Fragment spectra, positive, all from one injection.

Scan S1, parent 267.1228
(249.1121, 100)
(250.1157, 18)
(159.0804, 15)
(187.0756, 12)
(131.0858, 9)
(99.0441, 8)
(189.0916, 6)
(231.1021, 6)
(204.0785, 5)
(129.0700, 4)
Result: C14H19O5+; most likely C14H18O5 as [M+H]+. No structure assigned. Observed at 2.8 min.
Fragment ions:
99.0441: C5H7O2+
129.0700: C10H9+
131.0858: C10H11+
159.0804: C11H11O+
187.0756: C12H11O2+ (C2H8O3 lost)
189.0916: C12H13O2+ (C2H6O3 lost)
231.1021: C14H15O3+ (2 H2O lost)
249.1121: C14H17O4+ (H2O lost)

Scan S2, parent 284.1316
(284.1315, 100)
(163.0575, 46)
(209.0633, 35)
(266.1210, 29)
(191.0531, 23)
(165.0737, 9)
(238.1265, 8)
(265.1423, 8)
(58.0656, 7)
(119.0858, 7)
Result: C14H22NO3S+; most likely C14H21NO3S as [M+H]+. No structure assigned. Observed at 2.8 min.
Fragment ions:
58.0656: C3H8N+
119.0858: C9H11+
163.0575: C10H11S+
165.0737: C10H13S+
191.0531: C11H11OS+ (C3H11NO2 lost)
209.0633: C11H13O2S+ (C3H9NO lost)
238.1265: C13H20NOS+ (CH2O2 lost)
266.1210: C14H20NO2S+ (H2O lost)
284.1315: C14H22NO3S+ precursor

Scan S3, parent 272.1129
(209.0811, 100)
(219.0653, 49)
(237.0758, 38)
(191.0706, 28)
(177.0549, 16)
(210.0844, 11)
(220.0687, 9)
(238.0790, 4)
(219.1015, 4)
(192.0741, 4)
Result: C12H18NO6+; most likely C12H14O6 as [M+NH4]+. No structure assigned. Likely class: Phenylpropanoic acids. Observed at 2.7 min.
Fragment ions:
177.0549: C10H9O3+ (C2H9NO3 lost)
191.0706: C11H11O3+ (CH7NO3 lost)
209.0811: C11H13O4+ (CH5NO2 lost)
219.0653: C12H11O4+ (2 H2O + NH3 lost)
237.0758: C12H13O5+ (H2O + NH3 lost)

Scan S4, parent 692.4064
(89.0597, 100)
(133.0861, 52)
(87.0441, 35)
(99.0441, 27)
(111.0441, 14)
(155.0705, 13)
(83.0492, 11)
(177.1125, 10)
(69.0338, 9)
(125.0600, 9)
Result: C30H62NO16+; most likely C30H58O16 as [M+NH4]+. No structure assigned. Observed at 2.8 min.
Fragment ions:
69.0338: C4H5O+
83.0492: C5H7O+
87.0441: C4H7O2+
89.0597: C4H9O2+
99.0441: C5H7O2+
111.0441: C6H7O2+
125.0600: C7H9O2+
133.0861: C6H13O3+
155.0705: C8H11O3+
177.1125: C8H17O4+

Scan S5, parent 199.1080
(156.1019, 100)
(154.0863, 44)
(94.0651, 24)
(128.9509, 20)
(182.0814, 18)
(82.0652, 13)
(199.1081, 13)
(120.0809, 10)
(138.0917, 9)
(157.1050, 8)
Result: Tentative composition C9H15N2O3+. Observed at 0.6 min.
Fragment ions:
82.0652: C5H8N+
94.0651: C6H8N+
120.0809: C8H10N+ (CH5NO3 lost)
138.0917: C8H12NO+ (CH3NO2 lost)
154.0863: C8H12NO2+ (CH3NO lost)
156.1019: C8H14NO2+ (HNCO lost)
182.0814: C9H12NO3+ (NH3 lost)
199.1081: C9H15N2O3+ precursor

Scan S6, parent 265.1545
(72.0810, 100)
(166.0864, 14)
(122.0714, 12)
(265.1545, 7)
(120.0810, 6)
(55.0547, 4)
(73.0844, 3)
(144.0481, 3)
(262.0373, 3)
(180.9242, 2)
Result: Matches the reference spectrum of Valylphenylalanine. Formula C14H20N2O3, ion [M+H]+, structure CC(C)C(N)C(=O)NC(Cc1ccccc1)C(=O)O. Compound class: Organic acids and derivatives / Carboxylic acids and derivatives. Observed at 2.0 min.
Fragment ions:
55.0547: C4H7+
72.0810: C4H10N+ valine immonium
120.0810: C8H10N+ phenylalanine immonium
166.0864: C9H12NO2+ (piece *NC(Cc1ccccc1)C(=O)O)
265.1545: C14H21N2O3+ precursor

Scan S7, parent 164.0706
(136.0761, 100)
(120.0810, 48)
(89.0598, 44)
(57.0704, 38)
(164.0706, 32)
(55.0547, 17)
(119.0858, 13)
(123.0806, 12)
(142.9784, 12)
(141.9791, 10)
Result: The ion is C9H10NO2+. Observed at 2.7 min.
Fragment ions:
55.0547: C4H7+
120.0810: C8H10N+ (CO2 lost)
136.0761: C8H10NO+ (CO lost)
164.0706: C9H10NO2+ precursor
Structure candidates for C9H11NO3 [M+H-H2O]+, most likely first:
Tyrosine, NC(Cc1ccc(O)cc1)C(=O)O (0.15)
not listed (0.85)

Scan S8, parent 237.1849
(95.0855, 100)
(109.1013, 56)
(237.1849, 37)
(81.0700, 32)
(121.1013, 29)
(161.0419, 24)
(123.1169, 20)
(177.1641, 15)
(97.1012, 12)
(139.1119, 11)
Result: C15H25O2+; most likely C15H24O2 as [M+H]+. No structure assigned. Observed at 3.2 min.
Fragment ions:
81.0700: C6H9+
95.0855: C7H11+
97.1012: C7H13+
109.1013: C8H13+
121.1013: C9H13+
123.1169: C9H15+
139.1119: C9H15O+ (C6H10O lost)
177.1641: C13H21+ (C2H4O2 lost)
237.1849: C15H25O2+ precursor

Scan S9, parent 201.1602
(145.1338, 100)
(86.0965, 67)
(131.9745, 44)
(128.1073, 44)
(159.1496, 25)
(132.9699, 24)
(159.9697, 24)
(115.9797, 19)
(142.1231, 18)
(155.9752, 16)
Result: C10H21N2O2+; most likely C10H20N2O2 as [M+H]+. No structure assigned. Likely class: Carboxylic acids and derivatives. Observed at 1.3 min.
Fragment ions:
86.0965: C5H12N+
128.1073: C7H14NO+ (C3H7NO lost)
142.1231: C8H16NO+ (C2H5NO lost)
145.1338: C7H17N2O+ (C3H4O lost)
159.1496: C8H19N2O+ (C2H2O lost)
Structure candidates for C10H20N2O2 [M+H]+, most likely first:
CCC(=O)NCCCCCNC(C)=O (in silico) (0.15)
not listed (0.85)

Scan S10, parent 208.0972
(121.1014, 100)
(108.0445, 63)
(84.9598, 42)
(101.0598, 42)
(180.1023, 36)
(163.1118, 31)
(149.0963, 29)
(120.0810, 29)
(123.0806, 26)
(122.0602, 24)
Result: The ion is C11H14NO3+. Observed at 2.6 min.
Fragment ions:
101.0598: C5H9O2+
108.0445: C6H6NO+
120.0810: C8H10N+ (C3H4O3 lost)
121.1014: C9H13+ (C2HNO3 lost)
122.0602: C7H8NO+ (C4H6O2 lost)
123.0806: C8H11O+ (C3H3NO2 lost)
149.0963: C10H13O+ (CHNO2 lost)
180.1023: C10H14NO2+ (CO lost)

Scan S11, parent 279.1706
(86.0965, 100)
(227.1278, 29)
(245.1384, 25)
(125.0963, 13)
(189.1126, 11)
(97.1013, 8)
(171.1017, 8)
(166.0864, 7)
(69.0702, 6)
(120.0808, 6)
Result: C15H23N2O3+; most likely C15H22N2O3 as [M+H]+. No structure assigned. Likely class: Carboxylic acids and derivatives. Observed at 2.9 min.
Fragment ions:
69.0702: C5H9+
86.0965: C5H12N+
97.1013: C7H13+
120.0808: C8H10N+
125.0963: C8H13O+
166.0864: C9H12NO2+
171.1017: C9H15O3+
Structure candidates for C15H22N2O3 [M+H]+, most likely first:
H-Leu-Phe-OH, CC(C)CC(N)C(=O)NC(Cc1ccccc1)C(=O)O (0.06)
H-Ile-Phe, CCC(C)C(N)C(=O)NC(Cc1ccccc1)C(=O)O (0.04)
not listed (0.90)

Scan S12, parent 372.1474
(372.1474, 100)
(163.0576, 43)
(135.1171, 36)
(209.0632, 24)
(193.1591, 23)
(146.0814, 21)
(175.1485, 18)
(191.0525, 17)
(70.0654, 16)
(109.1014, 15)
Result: Tentative composition C17H26NO6S+. Observed at 2.9 min.
Fragment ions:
70.0654: C4H8N+
109.1014: C8H13+
135.1171: C10H15+
146.0814: C6H12NO3+
163.0576: C10H11S+
175.1485: C13H19+
191.0525: C11H11OS+
193.1591: C13H21O+
209.0632: C11H13O2S+
372.1474: C17H26NO6S+ precursor

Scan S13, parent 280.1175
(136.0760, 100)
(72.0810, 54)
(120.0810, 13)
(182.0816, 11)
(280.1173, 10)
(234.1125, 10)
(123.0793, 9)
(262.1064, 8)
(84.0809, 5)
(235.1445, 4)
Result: The ion is C14H18NO5+. Likely class: Carboxylic acids and derivatives. Observed at 0.6 min.
Fragment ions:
72.0810: C4H10N+
84.0809: C5H10N+
120.0810: C8H10N+
136.0760: C8H10NO+
182.0816: C9H12NO3+ (C5H6O2 lost)
234.1125: C13H16NO3+ (CH2O2 lost)
280.1173: C14H18NO5+ precursor

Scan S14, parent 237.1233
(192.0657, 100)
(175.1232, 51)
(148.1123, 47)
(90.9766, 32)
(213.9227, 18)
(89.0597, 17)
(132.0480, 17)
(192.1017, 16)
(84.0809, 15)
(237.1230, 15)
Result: The ion is C12H17N2O3+. Observed at 0.8 min.
Fragment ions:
84.0809: C5H10N+
148.1123: C10H14N+ (C2H3NO3 lost)
175.1232: C11H15N2+ (CH2O3 lost)
192.0657: C10H10NO3+ (C2H7N lost)
192.1017: C11H14NO2+ (CH3NO lost)
237.1230: C12H17N2O3+ precursor
Structure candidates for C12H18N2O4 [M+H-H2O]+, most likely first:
pyrraline, NC(CCCCn1c(C=O)ccc1CO)C(=O)O (0.15)
not listed (0.85)

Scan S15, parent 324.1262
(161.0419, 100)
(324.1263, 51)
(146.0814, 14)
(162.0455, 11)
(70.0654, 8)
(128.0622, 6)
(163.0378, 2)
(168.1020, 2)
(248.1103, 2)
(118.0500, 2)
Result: C16H22NO4S+; most likely C16H21NO4S as [M+H]+. No structure assigned. Likely class: Benzothiophenes. Observed at 3.2 min.
Fragment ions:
70.0654: C4H8N+
146.0814: C6H12NO3+
161.0419: C10H9S+
324.1263: C16H22NO4S+ precursor

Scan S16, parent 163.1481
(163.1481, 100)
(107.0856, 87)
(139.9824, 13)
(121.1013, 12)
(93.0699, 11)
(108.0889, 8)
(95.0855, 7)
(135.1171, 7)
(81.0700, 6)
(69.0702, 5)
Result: The ion is C12H19+. Observed at 3.0 min.
Fragment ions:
69.0702: C5H9+ (C7H10 lost)
81.0700: C6H9+ (C6H10 lost)
93.0699: C7H9+ (C5H10 lost)
95.0855: C7H11+ (C5H8 lost)
107.0856: C8H11+ (C4H8 lost)
121.1013: C9H13+ (C3H6 lost)
135.1171: C10H15+ (C2H4 lost)
163.1481: C12H19+ precursor

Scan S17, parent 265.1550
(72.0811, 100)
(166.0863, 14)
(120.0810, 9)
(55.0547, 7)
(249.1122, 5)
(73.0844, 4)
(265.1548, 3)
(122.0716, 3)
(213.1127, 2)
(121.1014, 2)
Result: C14H20N2O3, seen as [M+H]+. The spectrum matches Valylphenylalanine, CC(C)C(N)C(=O)NC(Cc1ccccc1)C(=O)O (MSI level 2). Class: Carboxylic acids and derivatives. Observed at 2.7 min.
Fragment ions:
55.0547: C4H7+
72.0811: C4H10N+ valine immonium
120.0810: C8H10N+ phenylalanine immonium
166.0863: C9H12NO2+ (piece *NC(Cc1ccccc1)C(=O)O)
265.1548: C14H21N2O3+ precursor

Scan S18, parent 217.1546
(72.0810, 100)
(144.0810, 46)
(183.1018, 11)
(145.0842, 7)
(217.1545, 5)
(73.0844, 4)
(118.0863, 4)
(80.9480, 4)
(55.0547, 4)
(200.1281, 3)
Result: C10H21N2O3+; most likely C10H20N2O3 as [M+H]+. No structure assigned. Likely class: Carboxylic acids and derivatives. Observed at 2.0 min.
Fragment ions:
72.0810: C4H10N+
118.0863: C5H12NO2+ (C5H9NO lost)
217.1545: C10H21N2O3+ precursor

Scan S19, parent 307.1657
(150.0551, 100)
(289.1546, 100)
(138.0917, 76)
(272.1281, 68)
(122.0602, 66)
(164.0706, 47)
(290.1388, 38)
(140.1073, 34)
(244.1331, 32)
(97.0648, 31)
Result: The ion is C16H23N2O4+. Observed at 3.2 min.
Fragment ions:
97.0648: C6H9O+
122.0602: C7H8NO+
138.0917: C8H12NO+
140.1073: C8H14NO+
150.0551: C8H8NO2+
164.0706: C9H10NO2+
244.1331: C15H18NO2+ (CH5NO2 lost)
272.1281: C16H18NO3+ (H2O + NH3 lost)
289.1546: C16H21N2O3+ (H2O lost)
290.1388: C16H20NO4+ (NH3 lost)

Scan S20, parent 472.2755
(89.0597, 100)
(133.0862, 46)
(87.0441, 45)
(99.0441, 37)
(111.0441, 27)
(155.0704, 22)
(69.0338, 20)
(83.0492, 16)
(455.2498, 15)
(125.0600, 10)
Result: C20H42NO11+; most likely C20H38O11 as [M+NH4]+. No structure assigned. Observed at 2.5 min.
Fragment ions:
69.0338: C4H5O+
83.0492: C5H7O+
87.0441: C4H7O2+
89.0597: C4H9O2+
99.0441: C5H7O2+
111.0441: C6H7O2+
125.0600: C7H9O2+
133.0862: C6H13O3+
155.0704: C8H11O3+
455.2498: C20H39O11+ (NH3 lost)
Structure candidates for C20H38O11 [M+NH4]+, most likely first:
OCCOCCOCCOCCOC1COC2C(OCCOCCOCCO)COC12 (in silico) (0.12)
OCCOCCOCCOCCOC=COC=COCCOCCOCCOCCO (in silico) (0.03)
not listed (0.85)

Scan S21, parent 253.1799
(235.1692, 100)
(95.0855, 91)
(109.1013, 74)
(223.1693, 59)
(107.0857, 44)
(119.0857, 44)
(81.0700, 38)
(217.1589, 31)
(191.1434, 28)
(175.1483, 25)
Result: C15H25O3+; most likely C15H24O3 as [M+H]+. No structure assigned. Observed at 2.5 min.
Fragment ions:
81.0700: C6H9+
95.0855: C7H11+
107.0857: C8H11+
109.1013: C8H13+
119.0857: C9H11+
175.1483: C13H19+ (C2H6O3 lost)
191.1434: C13H19O+ (C2H6O2 lost)
217.1589: C15H21O+ (2 H2O lost)
223.1693: C14H23O2+ (CH2O lost)
235.1692: C15H23O2+ (H2O lost)

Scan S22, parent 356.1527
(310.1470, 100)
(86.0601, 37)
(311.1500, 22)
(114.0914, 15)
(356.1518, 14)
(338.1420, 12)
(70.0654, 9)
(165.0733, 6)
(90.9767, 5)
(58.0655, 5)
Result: Tentative composition C17H26NO5S+. Observed at 2.4 min.
Fragment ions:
58.0655: C3H8N+
70.0654: C4H8N+
86.0601: C4H8NO+
114.0914: C6H12NO+
165.0733: C10H13S+
310.1470: C16H24NO3S+ (CH2O2 lost)
338.1420: C17H24NO4S+ (H2O lost)
356.1518: C17H26NO5S+ precursor

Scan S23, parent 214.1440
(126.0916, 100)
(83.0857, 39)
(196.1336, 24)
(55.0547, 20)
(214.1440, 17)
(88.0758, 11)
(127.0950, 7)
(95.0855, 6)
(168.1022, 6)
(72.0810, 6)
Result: The ion is C11H20NO3+. Observed at 2.7 min.
Fragment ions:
55.0547: C4H7+
72.0810: C4H10N+
83.0857: C6H11+
88.0758: C4H10NO+
95.0855: C7H11+
126.0916: C7H12NO+ (C4H8O2 lost)
168.1022: C9H14NO2+ (C2H6O lost)
196.1336: C11H18NO2+ (H2O lost)
214.1440: C11H20NO3+ precursor

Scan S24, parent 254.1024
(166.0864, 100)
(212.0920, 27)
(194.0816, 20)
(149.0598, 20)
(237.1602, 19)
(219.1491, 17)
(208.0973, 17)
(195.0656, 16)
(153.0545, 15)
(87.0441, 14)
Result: C12H16NO5+; most likely C12H15NO5 as [M+H]+. No structure assigned. Likely class: Carboxylic acids and derivatives. Observed at 2.2 min.
Fragment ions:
87.0441: C4H7O2+
149.0598: C9H9O2+
153.0545: C8H9O3+
166.0864: C9H12NO2+ (C3H4O3 lost)
194.0816: C10H12NO3+ (C2H4O2 lost)
195.0656: C10H11O4+ (C2H5NO lost)
208.0973: C11H14NO3+ (CH2O2 lost)
212.0920: C10H14NO4+ (C2H2O lost)
Structure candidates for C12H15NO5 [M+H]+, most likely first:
N-Acetylvanilalanine, COc1cc(CC(NC(C)=O)C(=O)O)ccc1O (0.22)
not listed (0.78)

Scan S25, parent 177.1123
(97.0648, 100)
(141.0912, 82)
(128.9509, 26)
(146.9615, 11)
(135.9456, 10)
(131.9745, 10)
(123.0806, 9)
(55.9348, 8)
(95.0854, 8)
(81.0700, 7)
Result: C8H17O4+; most likely C8H16O4 as [M+H]+. No structure assigned. Observed at 0.7 min.
Fragment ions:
81.0700: C6H9+ (C2H8O4 lost)
95.0854: C7H11+ (CH6O4 lost)
97.0648: C6H9O+ (C2H8O3 lost)
123.0806: C8H11O+ (3 H2O lost)
141.0912: C8H13O2+ (2 H2O lost)
Structure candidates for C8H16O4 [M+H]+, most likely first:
CC(O)C1(O)CCC(O)OC1C (in silico) (0.18)
2,3-Dihydropyrenophorolic acid, CC(O)CCC(O)CCC(=O)O (0.04)
not listed (0.78)

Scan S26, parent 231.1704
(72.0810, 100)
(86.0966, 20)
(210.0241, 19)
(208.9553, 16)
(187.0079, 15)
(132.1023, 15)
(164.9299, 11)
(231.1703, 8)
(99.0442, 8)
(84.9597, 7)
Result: C11H23N2O3+; most likely C11H22N2O3 as [M+H]+. No structure assigned. Likely class: Carboxylic acids and derivatives. Observed at 1.2 min.
Fragment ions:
72.0810: C4H10N+
86.0966: C5H12N+
99.0442: C5H7O2+
132.1023: C6H14NO2+ (C5H9NO lost)
231.1703: C11H23N2O3+ precursor

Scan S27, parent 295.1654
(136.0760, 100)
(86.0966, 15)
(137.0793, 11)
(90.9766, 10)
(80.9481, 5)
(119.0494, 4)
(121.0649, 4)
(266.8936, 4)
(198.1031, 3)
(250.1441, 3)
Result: [M+H]+ of C15H22N2O4: H-Tyr-Leu-OH, CC(C)CC(NC(=O)C(N)Cc1ccc(O)cc1)C(=O)O, or an isomer much like it. Likely class: Carboxylic acids and derivatives. Observed at 1.5 min.
Fragment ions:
86.0966: C5H12N+
119.0494: C8H7O+
121.0649: C8H9O+
136.0760: C8H10NO+
Structure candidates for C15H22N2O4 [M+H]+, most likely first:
H-Tyr-Leu-OH, CC(C)CC(NC(=O)C(N)Cc1ccc(O)cc1)C(=O)O (0.33)
H-Tyr-Ile-OH, CCC(C)C(NC(=O)C(N)Cc1ccc(O)cc1)C(=O)O (0.09)
not listed (0.58)

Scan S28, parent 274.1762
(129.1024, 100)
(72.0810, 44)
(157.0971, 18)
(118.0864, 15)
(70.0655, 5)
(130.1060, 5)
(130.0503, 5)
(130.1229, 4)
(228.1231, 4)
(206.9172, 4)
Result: C12H24N3O4+; most likely C12H23N3O4 as [M+H]+. No structure assigned. Observed at 0.8 min.
Fragment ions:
70.0655: C4H8N+
72.0810: C4H10N+
118.0864: C5H12NO2+
129.1024: C6H13N2O+
130.0503: C5H8NO3+
130.1229: C7H16NO+
157.0971: C7H13N2O2+
228.1231: C11H18NO4+ (CH6N2 lost)
Structure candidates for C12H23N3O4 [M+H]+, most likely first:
Gly-Val-Val, CC(C)C(NC(=O)C(NC(=O)CN)C(C)C)C(=O)O (0.45)
Val-Gly-Val, CC(C)C(N)C(=O)NCC(=O)NC(C(=O)O)C(C)C (0.05)
not listed (0.50)

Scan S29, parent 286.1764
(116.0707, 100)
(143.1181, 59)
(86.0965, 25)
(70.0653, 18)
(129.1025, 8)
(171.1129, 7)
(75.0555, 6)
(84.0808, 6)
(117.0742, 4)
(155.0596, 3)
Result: C13H24N3O4+; most likely C13H23N3O4 as [M+H]+. No structure assigned. Likely class: Carboxylic acids and derivatives. Observed at 1.9 min.
Fragment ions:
70.0653: C4H8N+
75.0555: C2H7N2O+
84.0808: C5H10N+
86.0965: C5H12N+
116.0707: C5H10NO2+
129.1025: C6H13N2O+
143.1181: C7H15N2O+
171.1129: C8H15N2O2+
Structure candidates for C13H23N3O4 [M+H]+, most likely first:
Ala-Val-Pro, CC(N)C(=O)NC(C(=O)N1CCCC1C(=O)O)C(C)C (0.51)
Val-Ala-Pro, CC(NC(=O)C(N)C(C)C)C(=O)N1CCCC1C(=O)O (0.04)
CC(C)CC(N)C(=O)NCC(=O)N1CCCC1C(=O)O (0.04)
not listed (0.41)

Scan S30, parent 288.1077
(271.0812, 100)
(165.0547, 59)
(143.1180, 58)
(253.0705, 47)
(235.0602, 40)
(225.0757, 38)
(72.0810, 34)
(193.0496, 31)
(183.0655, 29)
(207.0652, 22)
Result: The ion is C12H18NO7+. Observed at 0.9 min.
Fragment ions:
165.0547: C9H9O3+
183.0655: C9H11O4+
193.0496: C10H9O4+ (C2H9NO3 lost)
207.0652: C11H11O4+ (CH7NO3 lost)
225.0757: C11H13O5+ (CH5NO2 lost)
235.0602: C12H11O5+ (2 H2O + NH3 lost)
253.0705: C12H13O6+ (H2O + NH3 lost)
271.0812: C12H15O7+ (NH3 lost)

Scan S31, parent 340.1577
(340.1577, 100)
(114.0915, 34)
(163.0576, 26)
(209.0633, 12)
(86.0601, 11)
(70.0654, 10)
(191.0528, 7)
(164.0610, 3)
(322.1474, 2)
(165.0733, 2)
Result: C17H26NO4S+; most likely C17H25NO4S as [M+H]+. No structure assigned. Observed at 2.9 min.
Fragment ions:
70.0654: C4H8N+
86.0601: C4H8NO+
114.0915: C6H12NO+
163.0576: C10H11S+
165.0733: C10H13S+
191.0528: C11H11OS+
209.0633: C11H13O2S+
322.1474: C17H24NO3S+ (H2O lost)
340.1577: C17H26NO4S+ precursor

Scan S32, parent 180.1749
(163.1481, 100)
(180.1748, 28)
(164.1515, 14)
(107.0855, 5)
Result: The ion is C12H22N+. Likely class: Organonitrogen compounds. Observed at 3.0 min.
Fragment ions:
107.0855: C8H11+ (C4H11N lost)
163.1481: C12H19+ (NH3 lost)
180.1748: C12H22N+ precursor

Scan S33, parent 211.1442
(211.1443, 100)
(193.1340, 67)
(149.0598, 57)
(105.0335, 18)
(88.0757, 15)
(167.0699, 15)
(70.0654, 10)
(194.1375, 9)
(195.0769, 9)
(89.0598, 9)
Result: The ion is C11H19N2O2+. Observed at 1.8 min.
Fragment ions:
70.0654: C4H8N+
88.0757: C4H10NO+
105.0335: C7H5O+
193.1340: C11H17N2O+ (H2O lost)
211.1443: C11H19N2O2+ precursor

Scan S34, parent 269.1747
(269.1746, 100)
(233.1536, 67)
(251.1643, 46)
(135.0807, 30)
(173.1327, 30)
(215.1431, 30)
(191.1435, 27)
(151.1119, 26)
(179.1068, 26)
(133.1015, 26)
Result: C15H25O4+; most likely C15H24O4 as [M+H]+. No structure assigned. Observed at 2.3 min.
Fragment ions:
133.1015: C10H13+
135.0807: C9H11O+
151.1119: C10H15O+
173.1327: C13H17+ (C2H8O4 lost)
179.1068: C11H15O2+ (C4H10O2 lost)
191.1435: C13H19O+ (C2H6O3 lost)
215.1431: C15H19O+ (3 H2O lost)
233.1536: C15H21O2+ (2 H2O lost)
251.1643: C15H23O3+ (H2O lost)
269.1746: C15H25O4+ precursor
Structure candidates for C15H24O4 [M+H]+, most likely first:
Deoxydihydro-artemisinin, CC1CCC2C(C)C(O)OC3OC4(C)CCC1C32O4 (0.10)
CC1CCC2C(C)COC3OC4(C)CCC1C32OO4 (0.03)
not listed (0.87)

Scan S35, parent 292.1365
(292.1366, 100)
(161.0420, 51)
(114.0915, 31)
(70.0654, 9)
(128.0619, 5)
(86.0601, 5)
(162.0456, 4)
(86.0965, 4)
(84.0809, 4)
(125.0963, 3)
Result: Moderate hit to Edonerpic, OC1CN(CCCOCCc2ccc3sccc3c2)C1; C16H21NO2S as [M+H]+. The formula is firmer than the structure. (Organoheterocyclic compounds / Benzothiophenes). Observed at 2.2 min.
Fragment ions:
70.0654: C4H8N+
86.0601: C4H8NO+
114.0915: C6H12NO+
161.0420: C10H9S+
292.1366: C16H22NO2S+ precursor

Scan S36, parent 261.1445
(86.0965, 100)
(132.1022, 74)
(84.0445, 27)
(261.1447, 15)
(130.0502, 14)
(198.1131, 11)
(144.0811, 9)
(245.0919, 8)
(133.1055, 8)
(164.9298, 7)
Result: Formula C11H20N2O5, ion [M+H]+. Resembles gamma-Glutamylleucine (CC(C)CC(NC(=O)CCC(N)C(=O)O)C(=O)O) but not peak for peak; possibly an isomer. (Carboxylic acids and derivatives). Observed at 1.2 min.
Fragment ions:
84.0445: C4H6NO+
86.0965: C5H12N+
130.0502: C5H8NO3+
132.1022: C6H14NO2+
198.1131: C10H16NO3+ (CH5NO2 lost)
261.1447: C11H21N2O5+ precursor

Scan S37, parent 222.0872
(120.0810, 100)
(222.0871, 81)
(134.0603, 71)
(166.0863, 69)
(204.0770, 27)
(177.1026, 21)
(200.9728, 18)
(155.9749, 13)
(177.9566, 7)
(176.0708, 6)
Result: Tentative composition C10H12N3O3+. Observed at 0.9 min.
Fragment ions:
120.0810: C8H10N+
134.0603: C8H8NO+ (C2H4N2O2 lost)
166.0863: C9H12NO2+ (CN2O lost)
204.0770: C10H10N3O2+ (H2O lost)
222.0871: C10H12N3O3+ precursor

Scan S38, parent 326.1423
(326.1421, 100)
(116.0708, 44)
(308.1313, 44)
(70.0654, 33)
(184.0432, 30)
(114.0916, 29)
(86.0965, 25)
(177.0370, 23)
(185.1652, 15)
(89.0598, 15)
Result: Tentative composition C16H24NO4S+. Observed at 2.2 min.
Fragment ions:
70.0654: C4H8N+
86.0965: C5H12N+
114.0916: C6H12NO+
116.0708: C5H10NO2+
177.0370: C10H9OS+
184.0432: C8H10NO2S+
308.1313: C16H22NO3S+ (H2O lost)
326.1421: C16H24NO4S+ precursor

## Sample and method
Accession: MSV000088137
